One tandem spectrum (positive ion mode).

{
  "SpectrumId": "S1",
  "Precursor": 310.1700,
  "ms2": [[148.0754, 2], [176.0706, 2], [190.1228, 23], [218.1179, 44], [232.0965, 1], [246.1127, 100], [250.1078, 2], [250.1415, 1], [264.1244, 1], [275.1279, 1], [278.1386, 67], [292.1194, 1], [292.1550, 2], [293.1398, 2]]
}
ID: Unknown. It comes off at 299 s.

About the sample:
Source given for the study: environmental samples
MS platform: Q Exactive
Material: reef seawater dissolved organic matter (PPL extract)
Setting: coral reef, Moorea
Extract: solid-phase extraction (PPL)
Title: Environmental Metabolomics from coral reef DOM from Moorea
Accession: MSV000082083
